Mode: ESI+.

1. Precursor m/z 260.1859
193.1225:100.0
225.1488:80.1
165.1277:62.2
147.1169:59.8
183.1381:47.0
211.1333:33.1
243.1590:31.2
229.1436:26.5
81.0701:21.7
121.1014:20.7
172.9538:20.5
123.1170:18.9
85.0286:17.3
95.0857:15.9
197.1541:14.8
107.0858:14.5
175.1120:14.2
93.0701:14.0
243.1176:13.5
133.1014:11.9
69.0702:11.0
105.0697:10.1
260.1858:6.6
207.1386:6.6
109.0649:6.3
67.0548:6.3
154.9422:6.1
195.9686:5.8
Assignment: Ion formula C13H26NO4+; adduct and structure open. (p = 1.00). RT = 4.7 min.
Peak assignments: m/z 260.1858 precursor | m/z 243.1590 C13H23O4+ loss of NH3 | m/z 229.1436 C12H21O4+ loss of CH5N | m/z 225.1488 C13H21O3+ loss of H2O + NH3 | m/z 211.1333 C12H19O3+ loss of CH7NO | m/z 207.1386 C13H19O2+ loss of 2 H2O + NH3 | m/z 197.1541 C12H21O2+ loss of CH5NO2 | m/z 193.1225 C12H17O2+ loss of CH9NO2 | m/z 183.1381 C11H19O2+ loss of C2H7NO2 | m/z 175.1120 C12H15O+ loss of CH11NO3 | m/z 165.1277 C11H17O+ loss of C2H9NO3 | m/z 147.1169 C11H15+ loss of C2H11NO4 | m/z 133.1014 C10H13+ loss of C3H13NO4 | m/z 123.1170 C9H15+ loss of C4H11NO4 | m/z 121.1014 C9H13+ loss of C4H13NO4 | m/z 109.0649 C7H9O+ loss of C6H17NO3 | m/z 107.0858 C8H11+ loss of C5H15NO4 | m/z 105.0697 C8H9+ loss of C5H17NO4 | m/z 95.0857 C7H11+ loss of C6H15NO4 | m/z 93.0701 C7H9+ loss of C6H17NO4 | m/z 85.0286 C4H5O2+ loss of C9H21NO2 | m/z 81.0701 C6H9+ loss of C7H17NO4 | m/z 69.0702 C5H9+ loss of C8H17NO4 | m/z 67.0548 C5H7+ loss of C8H19NO4

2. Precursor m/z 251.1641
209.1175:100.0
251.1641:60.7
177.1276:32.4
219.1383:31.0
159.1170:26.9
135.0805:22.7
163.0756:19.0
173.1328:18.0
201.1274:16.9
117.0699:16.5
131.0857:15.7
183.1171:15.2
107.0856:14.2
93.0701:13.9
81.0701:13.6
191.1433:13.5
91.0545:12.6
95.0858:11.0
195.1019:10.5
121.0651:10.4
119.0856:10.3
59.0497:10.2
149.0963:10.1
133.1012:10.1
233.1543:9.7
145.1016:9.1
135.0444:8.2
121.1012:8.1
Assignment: Likely formula C15H22O3 ([M+H]+, ion C15H23O3+). (p = 0.95). RT = 4.8 min.
Peak assignments: m/z 251.1641 precursor | m/z 233.1543 C15H21O2+ loss of H2O | m/z 219.1383 C14H19O2+ loss of CH4O | m/z 209.1175 C12H17O3+ loss of C3H6 | m/z 201.1274 C14H17O+ loss of CH6O2 | m/z 195.1019 C11H15O3+ loss of C4H8 | m/z 191.1433 C13H19O+ loss of C2H4O2 | m/z 183.1171 C14H15+ loss of CH8O3 | m/z 177.1276 C12H17O+ loss of C3H6O2 | m/z 173.1328 C13H17+ loss of C2H6O3 | m/z 163.0756 C10H11O2+ loss of C5H12O | m/z 159.1170 C12H15+ loss of C3H8O3 | m/z 149.0963 C10H13O+ loss of C5H10O2 | m/z 145.1016 C11H13+ loss of C4H10O3 | m/z 135.0805 C9H11O+ loss of C6H12O2 | m/z 135.0444 C8H7O2+ loss of C7H16O | m/z 133.1012 C10H13+ loss of C5H10O3 | m/z 131.0857 C10H11+ loss of C5H12O3 | m/z 121.1012 C9H13+ loss of C6H10O3 | m/z 121.0651 C8H9O+ loss of C7H14O2 | m/z 119.0856 C9H11+ loss of C6H12O3 | m/z 117.0699 C9H9+ loss of C6H14O3 | m/z 107.0856 C8H11+ loss of C7H12O3 | m/z 95.0858 C7H11+ loss of C8H12O3 | m/z 93.0701 C7H9+ loss of C8H14O3 | m/z 91.0545 C7H7+ loss of C8H16O3 | m/z 81.0701 C6H9+ loss of C9H14O3 | m/z 59.0497 C3H7O+ loss of C12H16O2

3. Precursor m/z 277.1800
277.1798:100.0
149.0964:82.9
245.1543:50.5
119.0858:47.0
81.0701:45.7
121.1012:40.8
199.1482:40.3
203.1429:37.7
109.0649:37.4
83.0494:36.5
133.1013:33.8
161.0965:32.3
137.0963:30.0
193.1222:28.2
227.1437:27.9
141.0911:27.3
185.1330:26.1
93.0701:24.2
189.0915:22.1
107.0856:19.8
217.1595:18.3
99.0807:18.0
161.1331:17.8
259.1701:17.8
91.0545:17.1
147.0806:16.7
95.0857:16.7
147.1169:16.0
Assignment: Ion formula C17H25O3+; adduct and structure open. (p = 1.00). RT = 4.8 min.
Peak assignments: m/z 277.1798 precursor | m/z 259.1701 C17H23O2+ loss of H2O | m/z 245.1543 C16H21O2+ loss of CH4O | m/z 227.1437 C16H19O+ loss of CH6O2 | m/z 217.1595 C15H21O+ loss of C2H4O2 | m/z 203.1429 C14H19O+ loss of C3H6O2 | m/z 199.1482 C15H19+ loss of C2H6O3 | m/z 193.1222 C12H17O2+ loss of C5H8O | m/z 189.0915 C12H13O2+ loss of C5H12O | m/z 185.1330 C14H17+ loss of C3H8O3 | m/z 161.1331 C12H17+ loss of C5H8O3 | m/z 161.0965 C11H13O+ loss of C6H12O2 | m/z 149.0964 C10H13O+ loss of C7H12O2 | m/z 147.1169 C11H15+ loss of C6H10O3 | m/z 147.0806 C10H11O+ loss of C7H14O2 | m/z 141.0911 C8H13O2+ loss of C9H12O | m/z 137.0963 C9H13O+ loss of C8H12O2 | m/z 133.1013 C10H13+ loss of C7H12O3 | m/z 121.1012 C9H13+ loss of C8H12O3 | m/z 119.0858 C9H11+ loss of C8H14O3 | m/z 109.0649 C7H9O+ loss of C10H16O2 | m/z 107.0856 C8H11+ loss of C9H14O3 | m/z 99.0807 C6H11O+ loss of C11H14O2 | m/z 95.0857 C7H11+ loss of C10H14O3 | m/z 93.0701 C7H9+ loss of C10H16O3 | m/z 91.0545 C7H7+ loss of C10H18O3 | m/z 83.0494 C5H7O+ loss of C12H18O2 | m/z 81.0701 C6H9+ loss of C11H16O3

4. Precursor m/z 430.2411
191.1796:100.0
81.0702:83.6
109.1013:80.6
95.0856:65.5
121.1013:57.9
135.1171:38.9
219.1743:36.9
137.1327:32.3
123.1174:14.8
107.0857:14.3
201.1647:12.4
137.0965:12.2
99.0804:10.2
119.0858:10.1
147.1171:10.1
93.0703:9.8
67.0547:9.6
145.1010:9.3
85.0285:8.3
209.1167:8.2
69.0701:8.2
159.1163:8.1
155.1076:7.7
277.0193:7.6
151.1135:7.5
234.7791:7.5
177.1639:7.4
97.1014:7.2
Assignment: Likely formula C21H32O8 ([M+NH4]+, ion C21H36NO8+). (p = 0.95). RT = 4.8 min.
Peak assignments: m/z 219.1743 C15H23O+ | m/z 209.1167 C12H17O3+ | m/z 201.1647 C15H21+ | m/z 191.1796 C14H23+ | m/z 177.1639 C13H21+ | m/z 159.1163 C12H15+ | m/z 155.1076 C9H15O2+ | m/z 147.1171 C11H15+ | m/z 145.1010 C11H13+ | m/z 137.1327 C10H17+ | m/z 137.0965 C9H13O+ | m/z 135.1171 C10H15+ | m/z 123.1174 C9H15+ | m/z 121.1013 C9H13+ | m/z 119.0858 C9H11+ | m/z 109.1013 C8H13+ | m/z 107.0857 C8H11+ | m/z 99.0804 C6H11O+ | m/z 97.1014 C7H13+ | m/z 95.0856 C7H11+ | m/z 93.0703 C7H9+ | m/z 85.0285 C4H5O2+ | m/z 81.0702 C6H9+ | m/z 69.0701 C5H9+ | m/z 67.0547 C5H7+

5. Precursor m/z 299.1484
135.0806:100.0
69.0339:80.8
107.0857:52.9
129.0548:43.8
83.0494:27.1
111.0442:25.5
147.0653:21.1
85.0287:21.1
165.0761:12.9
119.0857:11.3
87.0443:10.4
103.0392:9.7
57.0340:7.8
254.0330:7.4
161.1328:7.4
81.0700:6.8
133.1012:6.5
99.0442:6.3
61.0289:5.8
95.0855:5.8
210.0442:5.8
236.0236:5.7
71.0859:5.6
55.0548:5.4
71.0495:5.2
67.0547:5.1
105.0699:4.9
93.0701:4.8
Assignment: Likely formula C15H22O6 ([M+H]+, ion C15H23O6+). (p = 0.97). RT = 4.8 min.
Ranked candidates for C15H22O6 [M+H]+: Cc1ccc(C2OCC(O)C(C(O)C(O)CO)O2)cc1C: 0.14 | Cc1ccc(C2OC(CO)C(O)C(C(O)CO)O2)cc1C: 0.11 | Cc1ccc(C2OCC(O)C(C(O)C(O)CO)O2)c(C)c1: 0.05 | none of these: 0.70
Peak assignments: m/z 165.0761 C6H13O5+ loss of C9H10O | m/z 161.1328 C12H17+ loss of C3H6O6 | m/z 147.0653 C6H11O4+ loss of C9H12O2 | m/z 135.0806 C9H11O+ loss of C6H12O5 | m/z 133.1012 C10H13+ loss of C5H10O6 | m/z 129.0548 C6H9O3+ loss of C9H14O3 | m/z 119.0857 C9H11+ loss of C6H12O6 | m/z 111.0442 C6H7O2+ loss of C9H16O4 | m/z 107.0857 C8H11+ loss of C7H12O6 | m/z 105.0699 C8H9+ loss of C7H14O6 | m/z 103.0392 C4H7O3+ loss of C11H16O3 | m/z 99.0442 C5H7O2+ | m/z 95.0855 C7H11+ | m/z 93.0701 C7H9+ | m/z 87.0443 C4H7O2+ | m/z 85.0287 C4H5O2+ | m/z 83.0494 C5H7O+ | m/z 81.0700 C6H9+ | m/z 71.0859 C5H11+ | m/z 71.0495 C4H7O+ | m/z 69.0339 C4H5O+ | m/z 67.0547 C5H7+ | m/z 61.0289 C2H5O2+ | m/z 57.0340 C3H5O+ | m/z 55.0548 C4H7+

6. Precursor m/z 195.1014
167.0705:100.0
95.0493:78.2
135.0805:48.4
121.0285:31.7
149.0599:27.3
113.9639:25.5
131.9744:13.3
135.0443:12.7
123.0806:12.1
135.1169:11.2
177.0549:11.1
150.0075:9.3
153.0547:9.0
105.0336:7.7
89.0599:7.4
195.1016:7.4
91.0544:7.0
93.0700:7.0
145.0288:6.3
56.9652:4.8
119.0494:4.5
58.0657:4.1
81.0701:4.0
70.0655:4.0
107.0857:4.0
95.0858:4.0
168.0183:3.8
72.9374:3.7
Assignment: Likely formula C11H14O3 ([M+H]+, ion C11H15O3+). (p = 0.94). RT = 4.9 min.
Peak assignments: m/z 195.1016 precursor | m/z 167.0705 C9H11O3+ loss of C2H4 | m/z 153.0547 C8H9O3+ loss of C3H6 | m/z 149.0599 C9H9O2+ loss of C2H6O | m/z 135.0805 C9H11O+ loss of C2H4O2 | m/z 135.0443 C8H7O2+ loss of C3H8O | m/z 123.0806 C8H11O+ loss of C3H4O2 | m/z 121.0285 C7H5O2+ loss of C4H10O | m/z 119.0494 C8H7O+ loss of C3H8O2 | m/z 105.0336 C7H5O+ loss of C4H10O2 | m/z 95.0493 C6H7O+ loss of C5H8O2 | m/z 93.0700 C7H9+ loss of C4H6O3 | m/z 91.0544 C7H7+ loss of C4H8O3 | m/z 81.0701 C6H9+ loss of C5H6O3

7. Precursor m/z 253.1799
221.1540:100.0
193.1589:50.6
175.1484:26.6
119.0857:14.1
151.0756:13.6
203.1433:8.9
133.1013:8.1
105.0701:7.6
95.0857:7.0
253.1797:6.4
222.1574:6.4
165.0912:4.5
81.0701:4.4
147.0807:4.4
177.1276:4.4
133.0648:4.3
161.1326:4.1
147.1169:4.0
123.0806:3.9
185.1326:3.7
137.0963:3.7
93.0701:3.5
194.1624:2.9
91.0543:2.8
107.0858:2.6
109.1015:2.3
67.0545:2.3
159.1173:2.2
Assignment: Likely formula C15H24O3 ([M+H]+, ion C15H25O3+). (p = 0.95). RT = 4.9 min.
Peak assignments: m/z 253.1797 precursor | m/z 221.1540 C14H21O2+ loss of CH4O | m/z 203.1433 C14H19O+ loss of CH6O2 | m/z 193.1589 C13H21O+ loss of C2H4O2 | m/z 177.1276 C12H17O+ loss of C3H8O2 | m/z 175.1484 C13H19+ loss of C2H6O3 | m/z 165.0912 C10H13O2+ loss of C5H12O | m/z 161.1326 C12H17+ loss of C3H8O3 | m/z 151.0756 C9H11O2+ loss of C6H14O | m/z 147.1169 C11H15+ loss of C4H10O3 | m/z 133.1013 C10H13+ loss of C5H12O3 | m/z 133.0648 C9H9O+ loss of C6H16O2 | m/z 119.0857 C9H11+ loss of C6H14O3 | m/z 105.0701 C8H9+ loss of C7H16O3 | m/z 95.0857 C7H11+ loss of C8H14O3 | m/z 81.0701 C6H9+ loss of C9H16O3

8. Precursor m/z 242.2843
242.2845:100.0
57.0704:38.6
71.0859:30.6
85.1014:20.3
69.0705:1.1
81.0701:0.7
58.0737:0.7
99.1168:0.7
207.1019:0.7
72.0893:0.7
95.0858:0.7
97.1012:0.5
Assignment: Ion formula C16H36N+; adduct and structure open. (p = 1.00). RT = 4.9 min.
Peak assignments: m/z 242.2845 precursor | m/z 85.1014 C6H13+ loss of C10H23N | m/z 71.0859 C5H11+ loss of C11H25N | m/z 57.0704 C4H9+ loss of C12H27N

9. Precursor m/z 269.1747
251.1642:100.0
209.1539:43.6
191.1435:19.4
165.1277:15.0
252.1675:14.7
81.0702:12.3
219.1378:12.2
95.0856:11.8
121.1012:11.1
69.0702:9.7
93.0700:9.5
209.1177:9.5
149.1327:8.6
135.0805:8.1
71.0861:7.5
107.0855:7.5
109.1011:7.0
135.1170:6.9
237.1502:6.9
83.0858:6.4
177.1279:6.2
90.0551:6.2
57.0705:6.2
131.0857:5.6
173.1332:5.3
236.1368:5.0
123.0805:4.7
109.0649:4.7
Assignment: Likely formula C15H24O4 ([M+H]+, ion C15H25O4+). (p = 0.86). RT = 5.0 min.
Peak assignments: m/z 251.1642 C15H23O3+ loss of H2O | m/z 219.1378 C14H19O2+ loss of CH6O2 | m/z 209.1539 C13H21O2+ loss of C2H4O2 | m/z 209.1177 C12H17O3+ loss of C3H8O | m/z 191.1435 C13H19O+ loss of C2H6O3 | m/z 177.1279 C12H17O+ loss of C3H8O3 | m/z 173.1332 C13H17+ loss of C2H8O4 | m/z 165.1277 C11H17O+ loss of C4H8O3 | m/z 149.1327 C11H17+ loss of C4H8O4 | m/z 135.1170 C10H15+ loss of C5H10O4 | m/z 135.0805 C9H11O+ loss of C6H14O3 | m/z 131.0857 C10H11+ loss of C5H14O4 | m/z 123.0805 C8H11O+ loss of C7H14O3 | m/z 121.1012 C9H13+ loss of C6H12O4 | m/z 109.1011 C8H13+ loss of C7H12O4 | m/z 109.0649 C7H9O+ loss of C8H16O3 | m/z 107.0855 C8H11+ loss of C7H14O4 | m/z 95.0856 C7H11+ loss of C8H14O4 | m/z 93.0700 C7H9+ loss of C8H16O4 | m/z 83.0858 C6H11+ loss of C9H14O4 | m/z 81.0702 C6H9+ loss of C9H16O4 | m/z 71.0861 C5H11+ loss of C10H14O4 | m/z 69.0702 C5H9+ | m/z 57.0705 C4H9+

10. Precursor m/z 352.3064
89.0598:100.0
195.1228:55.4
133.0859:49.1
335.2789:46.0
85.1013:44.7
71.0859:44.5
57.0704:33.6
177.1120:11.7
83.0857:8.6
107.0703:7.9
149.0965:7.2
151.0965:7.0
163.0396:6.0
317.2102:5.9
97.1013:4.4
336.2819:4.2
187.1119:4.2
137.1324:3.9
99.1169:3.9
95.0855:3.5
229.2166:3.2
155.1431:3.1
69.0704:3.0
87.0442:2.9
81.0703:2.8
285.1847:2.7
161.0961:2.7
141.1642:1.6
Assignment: Likely formula C18H38O5 ([M+NH4]+, ion C18H42NO5+). (p = 0.95). RT = 5.1 min.
Ranked candidates for C18H38O5 [M+NH4]+: 2-[2-[2-(2-decoxyethoxy)ethoxy]ethoxy]ethanol, CCCCCCCCCCOCCOCCOCCOCCO: 0.37 | 2-[2-[2-[2-(8-methylnonoxy)ethoxy]ethoxy]ethoxy]ethanol, CC(C)CCCCCCCOCCOCCOCCOCCO: 0.05 | none of these: 0.58
Peak assignments: m/z 335.2789 C18H39O5+ loss of NH3 | m/z 195.1228 C8H19O5+ loss of C10H23N | m/z 151.0965 C6H15O4+ | m/z 149.0965 C10H13O+ | m/z 107.0703 C4H11O3+ | m/z 97.1013 C7H13+ | m/z 85.1013 C6H13+ | m/z 83.0857 C6H11+ | m/z 71.0859 C5H11+ | m/z 57.0704 C4H9+

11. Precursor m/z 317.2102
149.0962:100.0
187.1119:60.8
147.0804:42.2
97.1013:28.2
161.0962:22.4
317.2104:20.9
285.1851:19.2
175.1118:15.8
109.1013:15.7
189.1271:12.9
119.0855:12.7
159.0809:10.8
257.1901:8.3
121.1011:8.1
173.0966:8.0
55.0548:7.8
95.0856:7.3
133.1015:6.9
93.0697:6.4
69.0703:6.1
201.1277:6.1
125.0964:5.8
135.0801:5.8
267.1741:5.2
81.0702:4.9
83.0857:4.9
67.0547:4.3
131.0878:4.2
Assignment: Likely formula C20H28O3 ([M+H]+, ion C20H29O3+). (p = 0.71). RT = 5.1 min.
Ranked candidates for C20H28O3 [M+H]+: COC(=O)C1(C)CCCC2(C)c3cc(OC)c(C)cc3CCC12: 0.11 | COC(=O)C(C)CCC=C(C)C=Cc1c(C)cc(O)c(C)c1C (in silico): 0.03 | none of these: 0.86
Peak assignments: m/z 317.2104 precursor | m/z 285.1851 C19H25O2+ loss of CH4O | m/z 267.1741 C19H23O+ loss of CH6O2 | m/z 257.1901 C18H25O+ loss of C2H4O2 | m/z 201.1277 C14H17O+ loss of C6H12O2 | m/z 189.1271 C13H17O+ loss of C7H12O2 | m/z 187.1119 C13H15O+ loss of C7H14O2 | m/z 175.1118 C12H15O+ loss of C8H14O2 | m/z 173.0966 C12H13O+ loss of C8H16O2 | m/z 161.0962 C11H13O+ loss of C9H16O2 | m/z 159.0809 C11H11O+ loss of C9H18O2 | m/z 149.0962 C10H13O+ loss of C10H16O2 | m/z 147.0804 C10H11O+ loss of C10H18O2 | m/z 135.0801 C9H11O+ loss of C11H18O2 | m/z 133.1015 C10H13+ loss of C10H16O3 | m/z 125.0964 C8H13O+ loss of C12H16O2 | m/z 121.1011 C9H13+ loss of C11H16O3 | m/z 119.0855 C9H11+ loss of C11H18O3 | m/z 109.1013 C8H13+ | m/z 97.1013 C7H13+ | m/z 95.0856 C7H11+ | m/z 93.0697 C7H9+ | m/z 83.0857 C6H11+ | m/z 81.0702 C6H9+ | m/z 69.0703 C5H9+ | m/z 67.0547 C5H7+ | m/z 55.0548 C4H7+

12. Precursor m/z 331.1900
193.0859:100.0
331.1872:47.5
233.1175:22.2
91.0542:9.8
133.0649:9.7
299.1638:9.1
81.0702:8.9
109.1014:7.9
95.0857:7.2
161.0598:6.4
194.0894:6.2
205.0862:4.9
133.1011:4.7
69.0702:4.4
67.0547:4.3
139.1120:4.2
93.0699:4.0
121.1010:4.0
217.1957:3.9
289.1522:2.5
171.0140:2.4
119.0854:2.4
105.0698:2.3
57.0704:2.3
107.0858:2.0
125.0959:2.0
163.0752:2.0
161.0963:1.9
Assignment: Ion formula C20H27O4+; adduct and structure open. (p = 0.99). RT = 5.1 min.
Peak assignments: m/z 331.1872 precursor | m/z 299.1638 C19H23O3+ loss of CH4O | m/z 233.1175 C14H17O3+ loss of C6H10O | m/z 205.0862 C12H13O3+ loss of C8H14O | m/z 193.0859 C11H13O3+ loss of C9H14O | m/z 161.0598 C10H9O2+ loss of C10H18O2 | m/z 139.1120 C9H15O+ loss of C11H12O3 | m/z 133.1011 C10H13+ loss of C10H14O4 | m/z 133.0649 C9H9O+ loss of C11H18O3 | m/z 109.1014 C8H13+ | m/z 95.0857 C7H11+ | m/z 93.0699 C7H9+ | m/z 91.0542 C7H7+ | m/z 81.0702 C6H9+ | m/z 69.0702 C5H9+ | m/z 67.0547 C5H7+

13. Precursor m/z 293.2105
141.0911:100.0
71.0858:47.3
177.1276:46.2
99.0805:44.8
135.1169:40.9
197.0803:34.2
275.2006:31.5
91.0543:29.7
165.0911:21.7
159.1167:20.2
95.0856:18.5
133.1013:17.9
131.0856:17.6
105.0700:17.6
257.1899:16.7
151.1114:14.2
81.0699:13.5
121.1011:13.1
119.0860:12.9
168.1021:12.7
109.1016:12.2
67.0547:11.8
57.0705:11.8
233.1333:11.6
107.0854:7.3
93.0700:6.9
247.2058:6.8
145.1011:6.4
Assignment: Ion formula C18H29O3+; adduct and structure open. (p = 1.00). RT = 5.2 min.
Peak assignments: m/z 275.2006 C18H27O2+ loss of H2O | m/z 257.1899 C18H25O+ loss of 2 H2O | m/z 247.2058 C17H27O+ loss of CH2O2 | m/z 177.1276 C12H17O+ loss of C6H12O2 | m/z 165.0911 C10H13O2+ loss of C8H16O | m/z 159.1167 C12H15+ loss of C6H14O3 | m/z 151.1114 C10H15O+ loss of C8H14O2 | m/z 145.1011 C11H13+ loss of C7H16O3 | m/z 141.0911 C8H13O2+ loss of C10H16O | m/z 135.1169 C10H15+ loss of C8H14O3 | m/z 133.1013 C10H13+ loss of C8H16O3 | m/z 131.0856 C10H11+ loss of C8H18O3 | m/z 121.1011 C9H13+ loss of C9H16O3 | m/z 119.0860 C9H11+ loss of C9H18O3 | m/z 109.1016 C8H13+ loss of C10H16O3 | m/z 107.0854 C8H11+ loss of C10H18O3 | m/z 105.0700 C8H9+ loss of C10H20O3 | m/z 99.0805 C6H11O+ loss of C12H18O2 | m/z 95.0856 C7H11+ loss of C11H18O3 | m/z 93.0700 C7H9+ | m/z 91.0543 C7H7+ | m/z 81.0699 C6H9+ | m/z 71.0858 C5H11+ | m/z 67.0547 C5H7+ | m/z 57.0705 C4H9+

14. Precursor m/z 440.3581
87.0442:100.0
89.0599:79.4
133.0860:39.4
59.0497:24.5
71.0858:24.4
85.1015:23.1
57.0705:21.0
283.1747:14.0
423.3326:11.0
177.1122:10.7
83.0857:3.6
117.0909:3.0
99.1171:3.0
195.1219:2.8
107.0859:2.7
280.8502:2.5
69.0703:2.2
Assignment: Likely formula C22H46O7 ([M+NH4]+, ion C22H50NO7+). (p = 0.99). RT = 5.2 min.
Ranked candidates for C22H46O7 [M+NH4]+: CCCCCCCCCCOCCOCCOCCOCCOCCOCCO: 0.44 | CC(C)CCCCCCCOCCOCCOCCOCCOCCOCCO: 0.07 | none of these: 0.49
Peak assignments: m/z 423.3326 C22H47O7+ loss of NH3 | m/z 283.1747 C12H27O7+ loss of C10H23N | m/z 177.1122 C8H17O4+ | m/z 133.0860 C6H13O3+ | m/z 89.0599 C4H9O2+ | m/z 87.0442 C4H7O2+ | m/z 85.1015 C6H13+ | m/z 71.0858 C5H11+ | m/z 59.0497 C3H7O+ | m/z 57.0705 C4H9+

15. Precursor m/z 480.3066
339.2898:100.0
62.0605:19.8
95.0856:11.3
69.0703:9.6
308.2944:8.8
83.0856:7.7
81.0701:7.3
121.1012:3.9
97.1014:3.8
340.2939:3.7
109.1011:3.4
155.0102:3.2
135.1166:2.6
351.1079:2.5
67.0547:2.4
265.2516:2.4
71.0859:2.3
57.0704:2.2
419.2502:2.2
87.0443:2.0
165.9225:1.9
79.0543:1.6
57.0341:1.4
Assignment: Lipid: LPE 18:1 (C23H46NO7P, [M+H]+). The chain is known only by its carbons and double bonds. RT = 5.2 min.
Peak assignments: m/z 339.2898 C21H39O3+ loss of C2H8NO4P | m/z 308.2944 C20H38NO+ loss of C3H9O6P | m/z 95.0856 C7H11+ | m/z 83.0856 C6H11+ | m/z 81.0701 C6H9+ | m/z 69.0703 C5H9+ | m/z 62.0605 C2H8NO+

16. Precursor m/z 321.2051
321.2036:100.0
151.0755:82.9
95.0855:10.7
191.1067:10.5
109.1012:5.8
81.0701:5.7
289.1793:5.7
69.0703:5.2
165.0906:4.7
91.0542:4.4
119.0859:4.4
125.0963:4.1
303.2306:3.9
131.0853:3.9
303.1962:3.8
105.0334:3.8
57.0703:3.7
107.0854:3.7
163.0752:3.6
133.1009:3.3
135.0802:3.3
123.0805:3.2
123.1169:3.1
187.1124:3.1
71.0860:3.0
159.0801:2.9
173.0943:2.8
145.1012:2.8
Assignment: No confident match or formula. RT = 5.2 min

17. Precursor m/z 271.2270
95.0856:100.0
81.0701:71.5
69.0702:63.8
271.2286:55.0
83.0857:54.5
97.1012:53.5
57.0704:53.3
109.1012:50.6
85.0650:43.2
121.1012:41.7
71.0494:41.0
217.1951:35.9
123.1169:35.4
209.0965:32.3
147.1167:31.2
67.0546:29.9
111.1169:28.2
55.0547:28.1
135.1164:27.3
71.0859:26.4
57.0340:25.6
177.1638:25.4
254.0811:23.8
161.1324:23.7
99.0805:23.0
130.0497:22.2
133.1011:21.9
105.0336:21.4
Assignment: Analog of FA 18:2;O; mass difference -26.0157, -C2H2. (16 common, 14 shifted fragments) So [M+H]+ of C16H30O3. Treat the relationship as a lead only. RT = 5.2 min.
Peak assignments: m/z 271.2286 precursor | m/z 217.1951 C16H25+ loss of 3 H2O | m/z 147.1167 C11H15+ loss of C5H16O3 | m/z 135.1164 C10H15+ loss of C6H16O3 | m/z 133.1011 C10H13+ loss of C6H18O3 | m/z 123.1169 C9H15+ loss of C7H16O3 | m/z 121.1012 C9H13+ loss of C7H18O3 | m/z 111.1169 C8H15+ loss of C8H16O3 | m/z 109.1012 C8H13+ loss of C8H18O3 | m/z 99.0805 C6H11O+ loss of C10H20O2 | m/z 97.1012 C7H13+ loss of C9H18O3 | m/z 95.0856 C7H11+ loss of C9H20O3 | m/z 85.0650 C5H9O+ loss of C11H22O2 | m/z 83.0857 C6H11+ loss of C10H20O3 | m/z 81.0701 C6H9+ loss of C10H22O3 | m/z 71.0859 C5H11+ | m/z 71.0494 C4H7O+ | m/z 69.0702 C5H9+ | m/z 67.0546 C5H7+ | m/z 57.0704 C4H9+ | m/z 57.0340 C3H5O+ | m/z 55.0547 C4H7+

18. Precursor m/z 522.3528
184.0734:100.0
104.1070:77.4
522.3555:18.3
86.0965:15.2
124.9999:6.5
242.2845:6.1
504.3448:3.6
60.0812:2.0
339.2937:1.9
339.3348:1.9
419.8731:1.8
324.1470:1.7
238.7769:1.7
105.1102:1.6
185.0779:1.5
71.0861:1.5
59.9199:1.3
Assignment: LPC 18:1, C26H52NO7P, [M+H]+; lysophosphatidylcholine by its class-specific fragments. RT = 5.2 min.
Peak assignments: m/z 522.3555 precursor | m/z 242.2845 C16H36N+ | m/z 184.0734 C5H15NO4P+ | m/z 124.9999 C2H6O4P+ | m/z 104.1070 C5H14NO+ | m/z 86.0965 C5H12N+

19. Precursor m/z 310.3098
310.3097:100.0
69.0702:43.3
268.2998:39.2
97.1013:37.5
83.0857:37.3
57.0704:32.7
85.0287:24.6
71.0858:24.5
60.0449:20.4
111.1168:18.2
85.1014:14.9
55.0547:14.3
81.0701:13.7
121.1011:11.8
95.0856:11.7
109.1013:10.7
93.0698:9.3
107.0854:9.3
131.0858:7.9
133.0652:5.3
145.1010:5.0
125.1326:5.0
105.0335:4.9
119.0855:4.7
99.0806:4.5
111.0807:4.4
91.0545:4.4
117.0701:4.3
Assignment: Ion formula C20H40NO+; adduct and structure open. (p = 1.00). RT = 5.2 min.
Ranked candidates for C20H39NO [M+H]+: N-[(Z)-octadec-9-enyl]acetamide, CCCCCCCCC=CCCCCCCCCNC(C)=O: 0.30 | none of these: 0.70
Peak assignments: m/z 310.3097 precursor | m/z 268.2998 C18H38N+ loss of C2H2O | m/z 125.1326 C9H17+ loss of C11H23NO | m/z 121.1011 C9H13+ loss of C11H27NO | m/z 119.0855 C9H11+ loss of C11H29NO | m/z 111.1168 C8H15+ loss of C12H25NO | m/z 111.0807 C7H11O+ loss of C13H29N | m/z 109.1013 C8H13+ | m/z 107.0854 C8H11+ | m/z 99.0806 C6H11O+ | m/z 97.1013 C7H13+ | m/z 95.0856 C7H11+ | m/z 93.0698 C7H9+ | m/z 91.0545 C7H7+ | m/z 85.1014 C6H13+ | m/z 83.0857 C6H11+ | m/z 81.0701 C6H9+ | m/z 71.0858 C5H11+ | m/z 69.0702 C5H9+ | m/z 60.0449 C2H6NO+ | m/z 57.0704 C4H9+ | m/z 55.0547 C4H7+

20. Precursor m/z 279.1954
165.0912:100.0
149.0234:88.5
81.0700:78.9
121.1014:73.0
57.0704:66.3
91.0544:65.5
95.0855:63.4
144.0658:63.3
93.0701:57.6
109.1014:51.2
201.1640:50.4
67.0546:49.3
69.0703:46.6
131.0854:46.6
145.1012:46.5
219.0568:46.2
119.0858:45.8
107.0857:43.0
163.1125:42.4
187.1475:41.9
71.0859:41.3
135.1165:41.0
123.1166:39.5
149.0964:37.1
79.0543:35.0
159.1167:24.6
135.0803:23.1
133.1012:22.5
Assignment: Ion formula C17H27O3+; adduct and structure open. (p = 0.97). RT = 5.3 min.
Ranked candidates for C17H26O3 [M+H]+: (3,5-ditert-butyl-4-hydroxyphenyl)methyl acetate, CC(=O)OCc1cc(C(C)(C)C)c(O)c(C(C)(C)C)c1: 0.07 | none of these: 0.93
Peak assignments: m/z 201.1640 C15H21+ loss of C2H6O3 | m/z 187.1475 C14H19+ loss of C3H8O3 | m/z 165.0912 C10H13O2+ loss of C7H14O | m/z 163.1125 C11H15O+ loss of C6H12O2 | m/z 159.1167 C12H15+ loss of C5H12O3 | m/z 149.0964 C10H13O+ loss of C7H14O2 | m/z 145.1012 C11H13+ loss of C6H14O3 | m/z 135.1165 C10H15+ loss of C7H12O3 | m/z 135.0803 C9H11O+ loss of C8H16O2 | m/z 133.1012 C10H13+ loss of C7H14O3 | m/z 131.0854 C10H11+ loss of C7H16O3 | m/z 123.1166 C9H15+ loss of C8H12O3 | m/z 121.1014 C9H13+ loss of C8H14O3 | m/z 119.0858 C9H11+ loss of C8H16O3 | m/z 109.1014 C8H13+ loss of C9H14O3 | m/z 107.0857 C8H11+ loss of C9H16O3 | m/z 95.0855 C7H11+ loss of C10H16O3 | m/z 93.0701 C7H9+ loss of C10H18O3 | m/z 91.0544 C7H7+ loss of C10H20O3 | m/z 81.0700 C6H9+ loss of C11H18O3 | m/z 79.0543 C6H7+ | m/z 71.0859 C5H11+ | m/z 69.0703 C5H9+ | m/z 67.0546 C5H7+ | m/z 57.0704 C4H9+

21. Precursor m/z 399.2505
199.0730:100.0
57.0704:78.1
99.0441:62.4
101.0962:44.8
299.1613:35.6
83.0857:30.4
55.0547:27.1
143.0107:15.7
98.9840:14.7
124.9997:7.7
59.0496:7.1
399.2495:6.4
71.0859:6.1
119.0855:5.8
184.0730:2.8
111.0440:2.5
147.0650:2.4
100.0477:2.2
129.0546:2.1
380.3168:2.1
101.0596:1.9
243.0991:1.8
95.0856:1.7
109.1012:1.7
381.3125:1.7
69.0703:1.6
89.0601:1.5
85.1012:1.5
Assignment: [M+H]+ of C18H39O7P: Tri(butoxyethyl)phosphate, CCCCOCCOP(=O)(OCCOCCCC)OCCOCCCC. (p = 0.95). RT = 5.3 min.
Ranked candidates for C18H39O7P [M+H]+: Tri(butoxyethyl)phosphate, CCCCOCCOP(=O)(OCCOCCCC)OCCOCCCC: 0.95 | none of these: 0.05
Peak assignments: m/z 399.2495 precursor | m/z 299.1613 C12H28O6P+ (piece *OP(=O)(OCCOCCCC)OCCOCCCC) | m/z 199.0730 C6H16O5P+ | m/z 143.0107 C2H8O5P+ | m/z 124.9997 C2H6O4P+ | m/z 119.0855 C9H11+ | m/z 101.0962 C6H13O+ (piece *CCOCCCC) | m/z 99.0441 C5H7O2+ | m/z 98.9840 H4O4P+ | m/z 83.0857 C6H11+ | m/z 71.0859 C5H11+ | m/z 59.0496 C3H7O+ | m/z 57.0704 C4H9+ (piece *CCCC) | m/z 55.0547 C4H7+

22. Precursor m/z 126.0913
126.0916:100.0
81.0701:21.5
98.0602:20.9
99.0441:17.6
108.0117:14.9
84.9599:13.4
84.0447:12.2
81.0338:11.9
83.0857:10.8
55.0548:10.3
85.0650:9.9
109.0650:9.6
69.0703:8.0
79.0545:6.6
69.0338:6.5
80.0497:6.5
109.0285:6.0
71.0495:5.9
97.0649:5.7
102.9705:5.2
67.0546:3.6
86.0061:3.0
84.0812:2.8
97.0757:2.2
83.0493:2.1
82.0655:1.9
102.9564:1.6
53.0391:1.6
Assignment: Ion formula C7H12NO+; adduct and structure open. (p = 0.92). RT = 5.3 min.
Peak assignments: m/z 126.0916 precursor | m/z 109.0650 C7H9O+ loss of NH3 | m/z 98.0602 C5H8NO+ loss of C2H4 | m/z 97.0649 C6H9O+ loss of CH3N | m/z 85.0650 C5H9O+ loss of C2H3N | m/z 84.0812 C5H10N+ loss of C2H2O | m/z 84.0447 C4H6NO+ loss of C3H6 | m/z 83.0857 C6H11+ loss of HNCO | m/z 83.0493 C5H7O+ loss of C2H5N | m/z 82.0655 C5H8N+ loss of C2H4O | m/z 81.0701 C6H9+ loss of CH3NO | m/z 81.0338 C5H5O+ loss of C2H7N | m/z 80.0497 C5H6N+ loss of C2H6O | m/z 79.0545 C6H7+ loss of CH5NO | m/z 71.0495 C4H7O+ loss of C3H5N | m/z 69.0703 C5H9+ loss of C2H3NO | m/z 69.0338 C4H5O+ loss of C3H7N | m/z 67.0546 C5H7+ loss of C2H5NO | m/z 55.0548 C4H7+ loss of C3H5NO | m/z 53.0391 C4H5+ loss of C3H7NO

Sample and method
Organism or sample type: Homo sapiens
MS platform: Q Exactive
Study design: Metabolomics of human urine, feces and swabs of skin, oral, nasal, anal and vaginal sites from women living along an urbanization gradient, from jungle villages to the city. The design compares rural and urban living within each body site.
Sample: extract: methanol; material: urine; clinical group: healthy; method: C18 positive ESI, Q Exactive
Dataset: Amerindians UrbanizationGradient
Accession: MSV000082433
